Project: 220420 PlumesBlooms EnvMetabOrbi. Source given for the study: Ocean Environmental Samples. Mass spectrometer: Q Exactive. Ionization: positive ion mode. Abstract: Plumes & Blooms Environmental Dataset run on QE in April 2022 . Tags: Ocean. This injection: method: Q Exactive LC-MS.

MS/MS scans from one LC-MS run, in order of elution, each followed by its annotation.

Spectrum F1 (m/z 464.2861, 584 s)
strong (>30%): 125.0963 [C8H13O+] 189.1124 [C9H17O4+] 245.1386 [C12H21O5+] 259.1543 [C13H23O5+] 429.2493 [C22H37O8+ loss of H2O + NH3]
medium (5-30%): 83.0858 [C6H11+] 111.0806 [C7H11O+] 203.1278 [C10H19O4+] 213.1121 [C11H17O4+] 227.1279 [C12H19O4+]
ID: Likely formula C22H38O9 ([M+NH4]+, ion C22H42NO9+). (p = 0.97).
Possible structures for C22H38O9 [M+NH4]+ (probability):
0.05 COC(=O)CCCCCCCC(=O)OCC(O)COC(=O)CCCCCCCC(=O)O (in silico)
0.04 COC(=O)CCCCCCCC(=O)OC(CO)COC(=O)CCCCCCCC(=O)O (in silico)
0.04 COC(=O)CCCCCCCC(=O)OCC(CO)OC(=O)CCCCCCCC(=O)O (in silico)
0.87 something else

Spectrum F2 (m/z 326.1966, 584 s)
strong (>30%): 165.0912 [C10H13O2+] 207.1019 [C12H15O3+]
medium (5-30%): 111.0806 [C7H11O+] 119.0857 [C9H11+] 151.0391 [C8H7O3+] 167.0342 [C8H7O4+] 179.1068 [C11H15O2+] 225.1124 [C12H17O4+] 308.2953 326.1968 [C17H28NO5+ precursor]
ID: Ion formula C17H28NO5+; adduct and structure open. (p = 0.92)

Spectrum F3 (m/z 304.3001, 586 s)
strong (>30%): 91.0544 [C7H7+] 304.3002 [C21H38N+ precursor]
medium (5-30%): 212.2376 [C14H30N+ loss of C7H8]
weak (<5%): 95.0857 [C7H11+] 123.0806 151.0756 152.0791 208.1417 223.1329 237.1494
ID: Ion formula C21H38N+; adduct and structure open. Likely class: Benzene and substituted derivatives. (p = 0.99)

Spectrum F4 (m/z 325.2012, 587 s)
strong (>30%): 79.0545 [C6H7+] 95.0856 [C7H11+] 107.0856 [C8H11+] 109.1012 [C8H13+] 121.1013 [C9H13+] 153.0549 [C8H9O3+] 167.0706 [C9H11O3+] 223.1313 237.1102 269.1384 [C14H21O5+ loss of C4H8]
ID: Ion formula C18H29O5+; adduct and structure open. (p = 0.99)

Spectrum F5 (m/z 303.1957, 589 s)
strong (>30%): 149.0600 [C9H9O2+] 173.1327 [C13H17+] 254.1834 303.1956 [C19H27O3+ precursor]
medium (5-30%): 81.0702 [C6H9+] 95.0856 [C7H11+] 159.0806 [C11H11O+] 233.1542 [C15H21O2+ loss of C4H6O] 243.1381 [C16H19O2+ loss of C3H8O] 285.1851 [C19H25O2+ loss of H2O]
ID: Ion formula C19H27O3+; adduct and structure open. (p = 1.00)

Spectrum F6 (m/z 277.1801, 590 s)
strong (>30%): 133.1013 [C10H13+] 157.1015 [C12H13+] 161.0963 [C11H13O+] 189.1276 [C13H17O+ loss of C4H8O2] 193.0498 203.1068 [C13H15O2+ loss of C4H10O] 217.1229 [C14H17O2+ loss of C3H8O] 245.1174 245.1538 [C16H21O2+ loss of CH4O] 277.1800 [C17H25O3+ precursor]
ID: Ion formula C17H25O3+; adduct and structure open. (p = 1.00)

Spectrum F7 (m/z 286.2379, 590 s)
strong (>30%): 254.2117 [C15H28NO2+ loss of CH4O]
medium (5-30%): 95.0857 [C7H11+] 109.1014 [C8H13+] 121.1013 [C9H13+] 135.1169 [C10H15+] 191.1796 [C14H23+ loss of C2H9NO3] 208.2062 [C14H26N+ loss of C2H6O3] 236.2010 [C15H26NO+ loss of CH6O2] 251.2010 [C16H27O2+ loss of H2O + NH3] 268.3001
ID: Ion formula C16H32NO3+; adduct and structure open. (p = 1.00)

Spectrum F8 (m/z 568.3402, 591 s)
strong (>30%): 104.1071 [C5H14NO+] 184.0736 [C5H15NO4P+]
medium (5-30%): 86.0966 [C5H12N+] 125.0000 [C2H6O4P+] 550.3297 [C30H49NO6P+ loss of H2O] 568.3409 [C30H51NO7P+ precursor]
ID: Fragments are those of a lysophosphatidylcholine. Mass fits LPC 22:6, C30H50NO7P, as [M+H]+.

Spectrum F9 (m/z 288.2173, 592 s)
strong (>30%): 257.1749 [C14H25O4+ loss of CH5N]
medium (5-30%): 119.0856 [C9H11+] 137.0962 [C9H13O+] 175.1483 [C13H19+] 185.1326 [C14H17+] 193.1589 [C13H21O+ loss of C2H9NO3] 203.1432 [C14H19O+ loss of CH11NO3] 221.1539 [C14H21O2+ loss of CH9NO2] 239.1643 [C14H23O3+ loss of CH7NO] 271.1908 [C15H27O4+ loss of NH3]
ID: Ion formula C15H30NO4+; adduct and structure open. (p = 1.00)

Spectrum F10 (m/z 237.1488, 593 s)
strong (>30%): 153.0912 [C9H13O2+ loss of C5H8O] 237.1489 [C14H21O3+ precursor]
medium (5-30%): 107.0856 [C8H11+] 121.1011 [C9H13+] 127.0755 135.0804 [C9H11O+] 173.1326 [C13H17+ loss of CH2O2 + H2O] 191.1432 [C13H19O+ loss of CH2O2] 209.1536 [C13H21O2+ loss of CO] 219.1383 [C14H19O2+ loss of H2O]
ID: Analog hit: Terrecyclic Acid | C=C1C(=O)CC2C3CCC(C(=O)O)C12CC3(C)C | [M+H]+ | delta -12.0000 | -C. Ion C14H21O3+, neutral C14H20O3. The link is tentative.

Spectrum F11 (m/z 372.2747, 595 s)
strong (>30%): 277.2161 [C18H29O2+ loss of C2H9NO3] 305.2111 [C19H29O3+ loss of CH9NO2] 319.2272 [C20H31O3+ loss of 2 H2O + NH3] 323.2209
medium (5-30%): 95.0857 [C7H11+] 121.1013 [C9H13+] 259.2057 [C18H27O+] 287.2006 [C19H27O2+ loss of CH11NO3] 337.2382 [C20H33O4+ loss of H2O + NH3] 355.1756
ID: Likely formula C20H34O5 ([M+NH4]+, ion C20H38NO5+). (p = 0.96)

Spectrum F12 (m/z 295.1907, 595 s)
strong (>30%): 235.1694 [C15H23O2+ loss of C2H4O2] 263.1644 [C16H23O3+ loss of CH4O] 295.1907 [C17H27O4+ precursor]
medium (5-30%): 95.0856 [C7H11+] 109.1013 [C8H13+] 129.0910 [C7H13O2+] 133.1012 [C10H13+] 137.0599 [C8H9O2+] 277.1803 [C17H25O3+ loss of H2O] 277.2162
ID: Ion formula C17H27O4+; adduct and structure open. (p = 1.00)

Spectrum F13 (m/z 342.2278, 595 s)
strong (>30%): 149.0962 [C10H13O+] 229.1588 [C16H21O+] 247.1694 [C16H23O2+ loss of C2H9NO3] 275.1643 [C17H23O3+ loss of CH9NO2] 279.1956 [C17H27O3+ loss of CH5NO2] 293.1748 [C17H25O4+ loss of CH7NO] 325.2012 [C18H29O5+ loss of NH3]
medium (5-30%): 191.1066 257.1537 [C17H21O2+ loss of CH11NO3] 311.1854 [C17H27O5+ loss of CH5N]
ID: Likely formula C18H28O5 ([M+NH4]+, ion C18H32NO5+). (p = 0.99)

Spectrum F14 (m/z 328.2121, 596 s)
strong (>30%): 181.1224 [C11H17O2+] 265.1802 [C16H25O3+ loss of CH5NO2] 283.1907 [C16H27O4+ loss of CH3NO] 311.1868
medium (5-30%): 135.1169 [C10H15+] 149.0963 [C10H13O+] 191.1068 275.2008 293.2111 328.2118 [C17H30NO5+ precursor]
ID: Likely formula C17H26O5 ([M+NH4]+, ion C17H30NO5+). (p = 0.91)

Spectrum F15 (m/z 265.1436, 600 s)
strong (>30%): 101.0598 [C5H9O2+] 129.0547 [C6H9O3+] 205.1225 [C13H17O2+ loss of C2H4O2] 233.1176 [C14H17O3+ loss of CH4O]
medium (5-30%): 163.0755 [C10H11O2+] 191.1066 [C12H15O2+ loss of C3H6O2] 191.1429 [C13H19O+ loss of C2H2O3] 209.1172 [C12H17O3+ loss of C3H4O] 233.1520 265.1431 [C15H21O4+ precursor]
ID: Likely formula C15H20O4 ([M+H]+, ion C15H21O4+). (p = 0.99)

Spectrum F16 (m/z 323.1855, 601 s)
strong (>30%): 291.1601 [C17H23O4+ loss of CH4O] 305.1759 [C18H25O4+ loss of H2O] 323.1858 [C18H27O5+ precursor]
medium (5-30%): 207.1016 [C12H15O3+] 231.1382 [C15H19O2+ loss of C3H8O3] 239.1274 [C13H19O4+ loss of C5H8O] 245.1541 [C16H21O2+ loss of C2H6O3] 249.1122 [C14H17O4+ loss of C4H10O] 249.1489 [C15H21O3+ loss of C3H6O2] 291.1950
ID: Likely formula C18H26O5 ([M+H]+, ion C18H27O5+). (p = 0.93)

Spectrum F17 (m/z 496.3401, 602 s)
strong (>30%): 104.1071 [C5H14NO+] 184.0735 [C5H15NO4P+]
medium (5-30%): 86.0966 [C5H12N+] 124.9999 [C2H6O4P+] 478.3298 [C24H49NO6P+ loss of H2O] 496.3402 [C24H51NO7P+ precursor]
weak (<5%): 313.2739
ID: Fragments are those of a lysophosphatidylcholine. Mass fits LPC 16:0, C24H50NO7P, as [M+H]+.

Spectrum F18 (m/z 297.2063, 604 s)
strong (>30%): 209.1173 [C12H17O3+ loss of C5H12O] 223.1330 [C13H19O3+ loss of C4H10O] 279.1958 [C17H27O3+ loss of H2O]
medium (5-30%): 109.1013 [C8H13+] 115.0391 [C5H7O3+] 163.1119 [C11H15O+] 181.1225 [C11H17O2+] 191.1067 265.1804 [C16H25O3+ loss of CH4O]
weak (<5%): 219.1747 [C15H23O+ loss of C2H6O3]
ID: Likely formula C17H28O4 ([M+H]+, ion C17H29O4+). (p = 0.99)

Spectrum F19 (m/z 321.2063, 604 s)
strong (>30%): 219.1383 [C14H19O2+] 289.1798 [C18H25O3+ loss of CH4O] 321.2064 [C19H29O4+ precursor]
medium (5-30%): 95.0856 [C7H11+] 97.0285 [C5H5O2+] 107.0857 [C8H11+] 121.1012 [C9H13+] 135.1169 [C10H15+] 191.1432 [C13H19O+] 303.2330
ID: Ion formula C19H29O4+; adduct and structure open. (p = 1.00)

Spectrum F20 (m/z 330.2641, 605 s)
strong (>30%): 81.0702 [C6H9+] 95.0856 [C7H11+] 109.1013 [C8H13+] 121.1013 [C9H13+] 123.1170 [C9H15+] 135.1170 [C10H15+] 217.1954 [C16H25+] 235.2059 [C16H27O+ loss of C2H9NO3] 263.2010 [C17H27O2+ loss of CH9NO2] 281.2114 [C17H29O3+ loss of CH7NO]
ID: Ion formula C18H36NO4+; adduct and structure open. (p = 1.00)

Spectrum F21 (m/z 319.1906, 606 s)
strong (>30%): 85.0286 [C4H5O2+] 95.0856 [C7H11+] 107.0857 [C8H11+] 121.1013 [C9H13+] 245.1543 [C16H21O2+ loss of C3H6O2] 259.1696 [C17H23O2+ loss of C2H4O2] 287.1644 [C18H23O3+ loss of CH4O] 301.2166 319.1902 [C19H27O4+ precursor]
medium (5-30%): 133.1015 [C10H13+]
ID: Ion formula C19H27O4+; adduct and structure open. (p = 1.00)

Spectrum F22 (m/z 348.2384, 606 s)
strong (>30%): 111.0442 [C6H7O2+] 115.0755 [C6H11O2+] 129.0547 [C6H9O3+] 139.1119 [C9H15O+] 143.0704 [C7H11O3+] 161.0811 [C7H13O4+] 171.1382 [C10H19O2+]
medium (5-30%): 83.0494 [C5H7O+] 101.0599 [C5H9O2+] 317.1965 [C16H29O6+ loss of CH5N]
ID: Likely formula C17H30O6 ([M+NH4]+, ion C17H34NO6+). Likely class: Fatty Acyls. (p = 1.00)

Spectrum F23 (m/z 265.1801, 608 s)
strong (>30%): 233.1539 [C15H21O2+ loss of CH4O]
medium (5-30%): 131.0857 [C10H11+] 145.1013 [C11H13+] 149.0964 [C10H13O+] 159.1170 [C12H15+] 177.0912 [C11H13O2+ loss of C5H12O] 187.1483 [C14H19+ loss of C2H6O3] 191.1070 [C12H15O2+ loss of C4H10O] 205.1590 [C14H21O+ loss of C2H4O2] 265.1801 [C16H25O3+ precursor]
ID: Ion formula C16H25O3+; adduct and structure open. (p = 1.00)

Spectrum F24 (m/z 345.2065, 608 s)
strong (>30%): 113.0598 [C6H9O2+] 207.1017 [C12H15O3+] 328.0817 345.2055 [C21H29O4+ precursor]
medium (5-30%): 85.0650 [C5H9O+] 95.0493 [C6H7O+] 95.0856 [C7H11+] 147.0805 [C10H11O+] 157.1013 [C12H13+] 313.1799 [C20H25O3+ loss of CH4O]
ID: Ion formula C21H29O4+; adduct and structure open. (p = 0.99)

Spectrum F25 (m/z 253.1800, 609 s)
strong (>30%): 81.0701 [C6H9+] 93.0700 [C7H9+] 95.0856 [C7H11+] 107.0857 [C8H11+] 109.1013 [C8H13+] 119.0856 [C9H11+] 121.1013 [C9H13+] 133.1013 [C10H13+] 189.1640 [C14H21+ loss of CH2O2 + H2O] 235.1694 [C15H23O2+ loss of H2O]
ID: Ion formula C15H25O3+; adduct and structure open. (p = 1.00)

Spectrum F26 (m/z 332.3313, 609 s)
strong (>30%): 91.0543 [C7H7+] 332.3315 [C23H42N+ precursor]
medium (5-30%): 240.2688 [C16H34N+ loss of C7H8]
weak (<5%): 105.0700 119.0857 201.1273 223.1690 251.1636
ID: Benzyl-dimethyl-tetradecylammonium, CCCCCCCCCCCCCC[N+](C)(C)Cc1ccccc1 or a close isomer (C23H42N, [M]+). Likely class: Benzene and substituted derivatives. (p = 0.97).
Possible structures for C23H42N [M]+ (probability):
0.97 Benzyl-dimethyl-tetradecylammonium, CCCCCCCCCCCCCC[N+](C)(C)Cc1ccccc1
0.03 something else

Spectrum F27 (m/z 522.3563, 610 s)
strong (>30%): 104.1071 [C5H14NO+] 184.0736 [C5H15NO4P+]
medium (5-30%): 86.0966 [C5H12N+] 125.0000 [C2H6O4P+] 504.3458 [C26H51NO6P+ loss of H2O] 522.3569 [C26H53NO7P+ precursor]
weak (<5%): 95.0856 105.0700
ID: Fragments are those of a lysophosphatidylcholine. Mass fits LPC 18:1, C26H52NO7P, as [M+H]+.

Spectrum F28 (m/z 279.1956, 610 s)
strong (>30%): 219.1747 [C15H23O+ loss of C2H4O2] 247.1696 [C16H23O2+ loss of CH4O]
medium (5-30%): 145.1014 [C11H13+] 159.1171 [C12H15+] 187.1119 189.1275 [C13H17O+ loss of C4H10O2] 201.1640 [C15H21+ loss of C2H6O3] 211.1485 [C16H19+ loss of CH8O3] 229.1590 [C16H21O+ loss of CH6O2] 279.1960 [C17H27O3+ precursor]
ID: Ion formula C17H27O3+; adduct and structure open. (p = 1.00)

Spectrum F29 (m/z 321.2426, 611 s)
strong (>30%): 75.0444 [C3H7O2+] 107.0856 [C8H11+] 109.1013 [C8H13+] 149.1327 [C11H17+] 303.2315 [C20H31O2+ loss of H2O]
medium (5-30%): 95.0857 [C7H11+] 121.1013 [C9H13+] 123.1169 [C9H15+] 215.1435 289.1795
ID: Ion formula C20H33O3+; adduct and structure open. Likely class: Prenol lipids. (p = 1.00)

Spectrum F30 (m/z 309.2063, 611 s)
strong (>30%): 115.0390 [C5H7O3+] 165.0547 [C9H9O3+] 179.1067 [C11H15O2+] 193.1224 [C12H17O2+] 221.1174 [C13H17O3+ loss of C5H12O] 281.2112 [C17H29O3+ loss of CO]
medium (5-30%): 133.1012 [C10H13+] 137.0598 [C8H9O2+] 249.1850 [C16H25O2+ loss of C2H4O2] 253.1435 [C14H21O4+ loss of C4H8]
ID: Ion formula C18H29O4+; adduct and structure open. (p = 1.00)
